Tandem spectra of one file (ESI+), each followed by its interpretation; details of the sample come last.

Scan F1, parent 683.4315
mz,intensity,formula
683.4324,100,precursor
138.0549,49,C7H8NO2+
126.0549,47,C6H8NO2+
318.3004,33,C18H40NO3+
168.0654,24,C8H10NO3+
204.0865,23,C8H14NO5+
186.0761,20,C8H12NO4+
681.4169,17,
300.2899,12,C18H38NO2+
144.0654,10,
282.2795,10,C18H36NO+
84.0445,9,C4H6NO+
425.3373,9,C24H45N2O4+
407.3264,7,
316.2850,7,C18H38NO3+
319.3033,6,
665.4214,5,C32H61N2O12+ loss of H2O
366.1387,4,C14H24NO10+
139.0583,4,
127.0585,3,
98.0601,3,C5H8NO+
167.0819,3,C8H11N2O2+
ID: Likely formula C32H62N2O13 ([M+H]+, ion C32H63N2O13+). Observed at 474 s.

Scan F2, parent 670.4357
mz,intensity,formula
670.4372,100,precursor
346.3314,40,C20H44NO3+
668.4230,18,
328.3207,14,C20H42NO2+
310.3105,12,C20H40NO+
622.0287,8,
347.3346,8,
224.1130,6,C8H18NO6+
508.3840,6,C26H54NO8+
97.0291,6,C5H5O2+
127.0388,5,C6H7O3+
85.0289,5,C4H5O2+
344.3162,5,C20H42NO3+
91.0394,5,C3H7O3+
74.0601,4,C3H8NO+
388.3430,4,C22H46NO4+
145.0488,4,C6H9O4+
102.0547,3,C4H8NO2+
490.3749,3,C26H52NO7+
230.1897,3,
206.1028,3,C8H16NO5+
311.3129,3,
ID: Likely formula C32H63NO13 ([M+H]+, ion C32H64NO13+). Observed at 503 s.

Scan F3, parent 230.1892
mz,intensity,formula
106.0649,100,C7H8N+
190.1587,82,
93.0568,70,
92.0493,66,C6H6N+
132.0806,36,
120.0806,26,
230.1900,26,
134.0962,25,
204.1742,24,
148.1120,23,
118.0648,23,C8H8N+
130.0646,19,C9H8N+
216.1747,18,
107.0709,18,
162.1273,17,
176.1429,16,
117.0566,16,
218.1902,14,
94.0633,12,
191.1613,11,
188.1436,10,
202.1591,10,
ID: Composition C16H24N+; not identified further. Observed at 1311 s.

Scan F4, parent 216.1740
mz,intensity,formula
190.1584,100,
106.0650,99,C7H8N+
92.0492,61,C6H6N+
93.0569,57,
148.1116,29,
134.0958,25,
132.0807,24,
204.1746,23,
118.0645,21,C8H8N+ loss of C7H14
120.0803,20,
162.1270,16,
94.0646,15,C6H8N+
176.1435,15,
216.1751,13,
107.0712,12,
130.0646,12,C9H8N+ loss of C6H14
197.1656,11,
191.1615,9,
183.1507,9,
188.1425,8,
119.0725,7,
117.0573,7,
ID: Composition C15H22N+; not identified further. Observed at 1312 s.

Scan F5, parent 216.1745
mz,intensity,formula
190.1588,100,
106.0651,76,C7H8N+
92.0495,49,C6H6N+
93.0571,41,
148.1117,26,
120.0804,17,
134.0961,14,
132.0806,12,
191.1625,12,
176.1427,12,
162.1273,11,
107.0712,10,
118.0649,10,C8H8N+ loss of C7H14
94.0643,7,C6H8N+
169.1352,7,
117.0570,6,
216.1744,5,
119.0717,5,
130.0648,5,C9H8N+ loss of C6H14
146.0963,4,
204.1738,4,
189.1503,4,
ID: Composition C15H22N+; not identified further. Observed at 398 s.

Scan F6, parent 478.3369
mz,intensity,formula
478.3372,100,precursor
316.2845,38,C18H38NO3+
230.1904,18,
280.2638,9,C18H34NO+
317.2882,7,
298.2732,5,C18H36NO2+
216.1746,4,
106.0646,4,C7H8N+
132.0808,4,
202.1586,3,
231.1933,3,
130.0654,3,C9H8N+
85.0281,3,C4H5O2+
93.0573,3,
118.0650,2,C8H8N+
95.0859,2,C7H11+
102.0552,2,C4H8NO2+
92.0500,2,C6H6N+
262.2534,2,C18H32N+
120.0816,2,
97.0285,2,C5H5O2+
81.0699,2,C6H9+
ID: Likely formula C24H47NO8 ([M+H]+, ion C24H48NO8+). Observed at 474 s.

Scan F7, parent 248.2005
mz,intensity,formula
230.1899,100,
132.0805,90,
106.0649,69,C7H8N+
93.0571,56,
130.0649,56,C9H8N+
92.0494,50,C6H6N+
117.0571,48,
118.0647,46,C8H8N+
216.1743,38,
146.0961,26,
202.1588,25,
188.1430,21,
120.0803,19,
133.0870,19,
134.0959,19,
174.1275,17,
231.1935,17,
160.1118,13,
107.0717,13,
144.0804,12,
94.0643,12,C6H8N+
131.0713,11,
ID: Likely formula C16H25NO ([M+H]+, ion C16H26NO+). Observed at 454 s.

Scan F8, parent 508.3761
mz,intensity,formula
168.0785,100,C5H15NO3P+
508.3764,39,precursor
150.0678,22,
230.1895,12,
490.3636,4,C26H53NO5P+ loss of H2O
216.1742,4,
ID: Composition C26H55NO6P+; not identified further. Class: Glycerophospholipids. Observed at 710 s.
Candidates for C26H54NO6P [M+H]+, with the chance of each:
- CCCCCCCCCCCCCCCCCC(=O)OCC(O)COP(=O)([O-])CC[N+](C)(C)C (in silico), p=14%
- CCCCCCCCCCCCCCCCOCC(COP(=O)([O-])CC[N+](C)(C)C)OC(C)=O, p=4%
- not listed, p=82%

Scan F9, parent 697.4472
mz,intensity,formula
697.4480,100,precursor
126.0551,46,C6H8NO2+
138.0547,38,C7H8NO2+
332.3157,30,C19H42NO3+
204.0866,26,C8H14NO5+
168.0650,23,C8H10NO3+
186.0760,20,C8H12NO4+
695.4297,13,
314.3055,9,C19H40NO2+
144.0655,9,
296.2953,8,C19H38NO+
84.0443,8,C4H6NO+
694.4198,7,
421.3432,7,
333.3179,6,
439.3528,6,C25H47N2O4+
139.0579,4,
127.0586,4,
330.3009,4,C19H40NO3+
366.1384,4,C14H24NO10+
98.0605,3,C5H8NO+
ID: Composition C33H65N2O13+; not identified further. Another ion of the same compound would help confirm this. Observed at 487 s.

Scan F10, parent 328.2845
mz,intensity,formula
328.2847,100,precursor
230.1905,47,
74.0601,46,C3H8NO+
132.0810,24,
106.0655,21,C7H8N+
93.0575,17,
92.0495,16,C6H6N+
118.0647,15,C8H8N+
117.0576,13,
130.0650,13,
216.1751,12,
312.2898,11,
310.2738,10,C19H36NO2+ loss of H2O
202.1591,9,
146.0965,9,
188.1430,8,
174.1282,8,
231.1932,8,
81.0699,7,C6H9+
120.0812,7,
294.2793,7,
91.0546,6,C7H7+
ID: Best ion formula, uncertain: C19H38NO3+. Observed at 524 s.

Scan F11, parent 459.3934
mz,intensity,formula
459.3941,100,precursor
236.2004,13,C15H26NO+
222.1856,10,C14H24NO+
457.3781,8,
238.2157,7,C15H28NO+
445.3778,7,C28H49N2O2+ loss of CH2
210.1849,5,C13H24NO+
443.3623,4,C28H47N2O2+ loss of CH4
441.3826,4,C29H49N2O+ loss of H2O
234.1861,3,C15H24NO+
212.1999,3,C13H26NO+
224.1998,3,C14H26NO+
443.3963,3,
ID: Likely formula C29H50N2O2 ([M+H]+, ion C29H51N2O2+). Observed at 1301 s.

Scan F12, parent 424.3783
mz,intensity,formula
116.0706,100,C5H10NO2+
424.3783,68,precursor
84.0446,34,C4H6NO+
392.3514,19,C25H46NO2+ loss of CH4O
117.0736,5,
81.0700,5,C6H9+
95.0861,5,C7H11+
393.3562,4,
ID: Likely formula C26H49NO3 ([M+H]+, ion C26H50NO3+). Observed at 1058 s.

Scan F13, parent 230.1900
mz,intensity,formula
190.1587,100,
223.1925,85,
106.0650,81,C7H8N+
92.0495,51,C6H6N+
93.0569,42,
209.1957,27,
148.1118,27,
230.1918,20,
132.0804,19,
120.0805,18,
134.0959,18,
194.1903,15,
118.0647,14,C8H8N+
210.1851,12,
191.1626,12,
107.0708,11,
94.0643,11,C6H8N+
162.1273,10,
96.0811,10,C6H10N+
208.2063,9,
176.1426,9,
119.0721,9,
ID: Composition C16H24N+; not identified further. Observed at 398 s.

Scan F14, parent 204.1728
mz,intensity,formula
190.1590,100,
106.0650,88,C7H8N+ loss of C7H14
92.0496,57,C6H6N+
93.0571,48,
148.1117,28,
120.0806,18,
134.0964,17,
176.1434,13,
204.1744,13,
118.0652,12,C8H8N+ loss of C6H14
162.1275,11,
132.0808,11,
107.0715,10,
191.1619,10,
94.0640,9,C6H8N+
117.0571,8,
130.0655,6,
197.1668,6,
169.1352,6,
183.1511,5,
146.0960,5,
119.0726,4,
ID: Composition C14H22N+; not identified further. Class: Pyridines and derivatives. Possibly formed in the source. Observed at 408 s.

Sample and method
Organism: Xestospongia (sponge)
Extract: dichloromethane-methanol (1:1)
Method: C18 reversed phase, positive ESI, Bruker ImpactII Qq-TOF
Setting: Solomon Islands
Material: frozen sponge tissue
Title: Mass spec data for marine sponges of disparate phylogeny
